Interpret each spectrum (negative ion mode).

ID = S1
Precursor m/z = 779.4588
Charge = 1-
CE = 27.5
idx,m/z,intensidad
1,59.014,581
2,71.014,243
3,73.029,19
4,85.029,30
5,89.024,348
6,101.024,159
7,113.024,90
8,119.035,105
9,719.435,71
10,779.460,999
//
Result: Ion formula C42H67O13-; adduct and structure open. Likely class: Prenol lipids. Confidence 1.00.
Peak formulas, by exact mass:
  59.014 = C2H3O2-
  71.014 = C3H3O2-
  85.029 = C4H5O2-
  89.024 = C3H5O3-
  101.024 = C4H5O3-
  113.024 = C5H5O3-
  119.035 = C4H7O4-
  779.460 = C42H67O13- (precursor)

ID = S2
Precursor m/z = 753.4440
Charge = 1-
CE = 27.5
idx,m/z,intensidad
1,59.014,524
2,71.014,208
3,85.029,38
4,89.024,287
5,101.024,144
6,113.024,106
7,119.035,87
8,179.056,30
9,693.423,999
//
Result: Ion formula C40H65O13-; adduct and structure open. Confidence 0.94.
Peak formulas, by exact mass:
  59.014 = C2H3O2-
  71.014 = C3H3O2-
  89.024 = C3H5O3-
  101.024 = C4H5O3-
  113.024 = C5H5O3-
  119.035 = C4H7O4-
  693.423 = C38H61O11-

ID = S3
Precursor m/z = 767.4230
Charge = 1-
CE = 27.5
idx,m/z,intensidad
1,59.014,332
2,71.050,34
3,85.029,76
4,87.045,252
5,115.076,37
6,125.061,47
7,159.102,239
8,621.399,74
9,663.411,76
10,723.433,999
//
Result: Ion formula C40H63O14-; adduct and structure open. Confidence 0.94.
Peak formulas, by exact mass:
  59.014 = C2H3O2-
  85.029 = C4H5O2-
  87.045 = C4H7O2-
  125.061 = C7H9O2-
  159.102 = C8H15O3-
  663.411 = C37H59O10-
  723.433 = C39H63O12-

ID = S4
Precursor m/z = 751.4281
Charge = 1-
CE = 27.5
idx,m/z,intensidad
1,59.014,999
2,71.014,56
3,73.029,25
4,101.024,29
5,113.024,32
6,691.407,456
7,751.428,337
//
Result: Ion formula C40H63O13-; adduct and structure open. Confidence 0.99.
Peak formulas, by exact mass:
  59.014 = C2H3O2-
  71.014 = C3H3O2-
  691.407 = C38H59O11-
  751.428 = C40H63O13- (precursor)

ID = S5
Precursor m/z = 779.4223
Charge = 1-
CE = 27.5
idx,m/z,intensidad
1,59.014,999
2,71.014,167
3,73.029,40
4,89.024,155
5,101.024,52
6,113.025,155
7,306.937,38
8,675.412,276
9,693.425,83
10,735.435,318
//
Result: C41H63O14-; most likely C41H64O14 as [M-H]-. No structure assigned. Confidence 0.98.
Peak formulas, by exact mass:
  59.014 = C2H3O2-
  71.014 = C3H3O2-
  73.029 = C3H5O2-
  89.024 = C3H5O3-
  101.024 = C4H5O3-
  113.025 = C5H5O3-
  675.412 = C38H59O10-
  693.425 = C38H61O11-
  735.435 = C40H63O12-

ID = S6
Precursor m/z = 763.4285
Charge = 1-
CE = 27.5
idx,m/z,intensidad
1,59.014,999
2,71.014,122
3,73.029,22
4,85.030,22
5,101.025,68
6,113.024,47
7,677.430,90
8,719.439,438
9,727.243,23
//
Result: C41H63O13-; most likely C41H64O13 as [M-H]-. No structure assigned. Confidence 0.97.
Peak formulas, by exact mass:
  59.014 = C2H3O2-
  71.014 = C3H3O2-
  101.025 = C4H5O3-
  113.024 = C5H5O3-
  677.430 = C38H61O10-
  719.439 = C40H63O11-

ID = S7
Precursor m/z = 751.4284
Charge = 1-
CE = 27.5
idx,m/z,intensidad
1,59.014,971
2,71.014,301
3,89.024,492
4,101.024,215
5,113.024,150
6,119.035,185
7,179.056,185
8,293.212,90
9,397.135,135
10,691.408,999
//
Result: Ion formula C40H63O13-; adduct and structure open. Confidence 0.99.
Peak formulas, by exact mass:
  59.014 = C2H3O2-
  71.014 = C3H3O2-
  89.024 = C3H5O3-
  101.024 = C4H5O3-
  113.024 = C5H5O3-
  119.035 = C4H7O4-
  179.056 = C6H11O6-
  293.212 = C18H29O3-
  397.135 = C15H25O12-
  691.408 = C38H59O11-

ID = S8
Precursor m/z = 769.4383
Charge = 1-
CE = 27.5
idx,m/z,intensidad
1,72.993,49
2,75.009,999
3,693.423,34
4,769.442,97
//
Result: Ion formula C40H65O14-; adduct and structure open. Confidence 0.93.
Peak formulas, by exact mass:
  72.993 = C2HO3-
  75.009 = C2H3O3-
  769.442 = C40H65O14- (precursor)

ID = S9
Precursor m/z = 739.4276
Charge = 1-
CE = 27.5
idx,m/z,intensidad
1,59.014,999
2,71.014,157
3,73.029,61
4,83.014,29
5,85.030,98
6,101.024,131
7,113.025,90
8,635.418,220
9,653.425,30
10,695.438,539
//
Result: Ion formula C39H63O13-; adduct and structure open. Confidence 0.97.
Peak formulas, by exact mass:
  59.014 = C2H3O2-
  71.014 = C3H3O2-
  73.029 = C3H5O2-
  85.030 = C4H5O2-
  101.024 = C4H5O3-
  113.025 = C5H5O3-
  635.418 = C36H59O9-
  695.438 = C38H63O11-

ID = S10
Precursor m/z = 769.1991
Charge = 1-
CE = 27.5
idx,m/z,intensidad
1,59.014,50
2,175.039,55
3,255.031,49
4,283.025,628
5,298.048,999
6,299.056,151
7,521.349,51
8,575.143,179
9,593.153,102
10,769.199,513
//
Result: C37H37O18-; most likely C37H38O18 as [M-H]-. No structure assigned. Likely class: Flavonoids. Confidence 0.99.
Peak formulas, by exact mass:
  59.014 = C2H3O2-
  175.039 = C10H7O3-
  298.048 = C16H10O6-•
  299.056 = C16H11O6-
  575.143 = C27H27O14-
  593.153 = C27H29O15-
  769.199 = C37H37O18- (precursor)
Possible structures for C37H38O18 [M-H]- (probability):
  44% COc1cc(O)c2c(=O)c(OC3OC(CO)C(O)C(O)C3OC3OCC(O)(COC(=O)C=Cc4ccc(O)c(OC)c4)C3O)c(-c3ccc(O)cc3)oc2c1
  56% other

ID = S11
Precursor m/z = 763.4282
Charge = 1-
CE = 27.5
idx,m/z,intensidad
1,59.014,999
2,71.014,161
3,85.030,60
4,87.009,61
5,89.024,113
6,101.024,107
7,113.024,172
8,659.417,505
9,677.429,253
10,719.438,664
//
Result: C41H63O13-; most likely C41H64O13 as [M-H]-. No structure assigned. Confidence 0.98.
Peak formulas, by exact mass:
  59.014 = C2H3O2-
  71.014 = C3H3O2-
  85.030 = C4H5O2-
  87.009 = C3H3O3-
  89.024 = C3H5O3-
  101.024 = C4H5O3-
  113.024 = C5H5O3-
  659.417 = C38H59O9-
  677.429 = C38H61O10-
  719.438 = C40H63O11-

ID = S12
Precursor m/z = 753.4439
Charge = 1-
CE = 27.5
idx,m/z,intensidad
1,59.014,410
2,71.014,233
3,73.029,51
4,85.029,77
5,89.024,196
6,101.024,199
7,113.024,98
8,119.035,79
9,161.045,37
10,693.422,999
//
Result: Ion formula C40H65O13-; adduct and structure open. Confidence 0.94.
Peak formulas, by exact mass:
  59.014 = C2H3O2-
  71.014 = C3H3O2-
  73.029 = C3H5O2-
  85.029 = C4H5O2-
  89.024 = C3H5O3-
  101.024 = C4H5O3-
  113.024 = C5H5O3-
  119.035 = C4H7O4-
  693.422 = C38H61O11-

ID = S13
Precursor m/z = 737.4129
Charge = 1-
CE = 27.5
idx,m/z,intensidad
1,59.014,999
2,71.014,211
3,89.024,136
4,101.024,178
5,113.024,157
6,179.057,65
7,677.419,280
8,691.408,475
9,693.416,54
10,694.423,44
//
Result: Ion formula C39H61O13-; adduct and structure open. Confidence 0.94.
Peak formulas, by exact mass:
  59.014 = C2H3O2-
  71.014 = C3H3O2-
  89.024 = C3H5O3-
  101.024 = C4H5O3-
  113.024 = C5H5O3-
  179.057 = C6H11O6-
  691.408 = C38H59O11-

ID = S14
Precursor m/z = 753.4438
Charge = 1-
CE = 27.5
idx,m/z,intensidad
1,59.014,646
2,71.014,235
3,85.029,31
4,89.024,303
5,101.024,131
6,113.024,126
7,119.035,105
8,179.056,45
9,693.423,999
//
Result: Ion formula C40H65O13-; adduct and structure open. Confidence 0.94.
Peak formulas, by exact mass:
  59.014 = C2H3O2-
  71.014 = C3H3O2-
  89.024 = C3H5O3-
  101.024 = C4H5O3-
  113.024 = C5H5O3-
  119.035 = C4H7O4-
  179.056 = C6H11O6-
  693.423 = C38H61O11-

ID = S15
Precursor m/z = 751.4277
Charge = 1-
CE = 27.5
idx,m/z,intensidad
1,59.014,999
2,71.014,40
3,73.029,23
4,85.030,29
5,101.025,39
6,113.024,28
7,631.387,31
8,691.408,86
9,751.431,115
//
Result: Ion formula C40H63O13-; adduct and structure open. Confidence 0.99.
Peak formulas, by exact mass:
  59.014 = C2H3O2-
  71.014 = C3H3O2-
  691.408 = C38H59O11-
  751.431 = C40H63O13- (precursor)

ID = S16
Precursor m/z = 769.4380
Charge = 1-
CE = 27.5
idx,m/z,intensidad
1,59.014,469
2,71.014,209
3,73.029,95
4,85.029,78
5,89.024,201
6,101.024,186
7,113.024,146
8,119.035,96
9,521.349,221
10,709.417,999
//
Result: Ion formula C40H65O14-; adduct and structure open. Confidence 0.99.
Peak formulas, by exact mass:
  59.014 = C2H3O2-
  71.014 = C3H3O2-
  73.029 = C3H5O2-
  85.029 = C4H5O2-
  89.024 = C3H5O3-
  101.024 = C4H5O3-
  113.024 = C5H5O3-
  119.035 = C4H7O4-
  521.349 = C30H49O7-
  709.417 = C38H61O12-

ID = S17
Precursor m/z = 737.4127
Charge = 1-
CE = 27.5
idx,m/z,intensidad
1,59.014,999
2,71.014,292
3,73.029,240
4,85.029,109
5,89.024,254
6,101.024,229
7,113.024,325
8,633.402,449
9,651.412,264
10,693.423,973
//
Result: Ion formula C39H61O13-; adduct and structure open. Confidence 0.94.
Peak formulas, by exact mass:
  59.014 = C2H3O2-
  71.014 = C3H3O2-
  73.029 = C3H5O2-
  85.029 = C4H5O2-
  89.024 = C3H5O3-
  101.024 = C4H5O3-
  113.024 = C5H5O3-
  633.402 = C36H57O9-
  651.412 = C36H59O10-
  693.423 = C38H61O11-

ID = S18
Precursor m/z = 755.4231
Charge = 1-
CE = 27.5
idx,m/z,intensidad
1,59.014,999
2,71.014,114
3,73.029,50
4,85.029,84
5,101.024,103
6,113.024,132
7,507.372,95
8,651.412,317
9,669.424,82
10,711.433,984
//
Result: C39H63O14-; most likely C39H64O14 as [M-H]-. No structure assigned. Confidence 0.98.
Peak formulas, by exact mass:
  59.014 = C2H3O2-
  71.014 = C3H3O2-
  73.029 = C3H5O2-
  85.029 = C4H5O2-
  101.024 = C4H5O3-
  113.024 = C5H5O3-
  507.372 = C30H51O6-
  651.412 = C36H59O10-
  669.424 = C36H61O11-
  711.433 = C38H63O12-

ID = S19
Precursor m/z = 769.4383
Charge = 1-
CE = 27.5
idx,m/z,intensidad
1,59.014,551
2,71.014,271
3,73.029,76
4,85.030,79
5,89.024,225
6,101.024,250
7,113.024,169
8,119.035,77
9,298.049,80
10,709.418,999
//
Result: Ion formula C40H65O14-; adduct and structure open. Confidence 0.99.
Peak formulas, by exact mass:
  59.014 = C2H3O2-
  71.014 = C3H3O2-
  73.029 = C3H5O2-
  85.030 = C4H5O2-
  89.024 = C3H5O3-
  101.024 = C4H5O3-
  113.024 = C5H5O3-
  119.035 = C4H7O4-
  709.418 = C38H61O12-

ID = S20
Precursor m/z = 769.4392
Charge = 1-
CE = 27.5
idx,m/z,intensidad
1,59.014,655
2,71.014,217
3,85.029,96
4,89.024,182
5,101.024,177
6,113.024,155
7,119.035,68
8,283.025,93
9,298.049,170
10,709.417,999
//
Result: Ion formula C40H65O14-; adduct and structure open. Confidence 0.99.
Peak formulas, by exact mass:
  59.014 = C2H3O2-
  71.014 = C3H3O2-
  85.029 = C4H5O2-
  89.024 = C3H5O3-
  101.024 = C4H5O3-
  113.024 = C5H5O3-
  119.035 = C4H7O4-
  298.049 = C16H10O6-•
  709.417 = C38H61O12-

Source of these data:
Study organism: Astragalus membranaceus
Mass spectrometer: Q Exactive
Project: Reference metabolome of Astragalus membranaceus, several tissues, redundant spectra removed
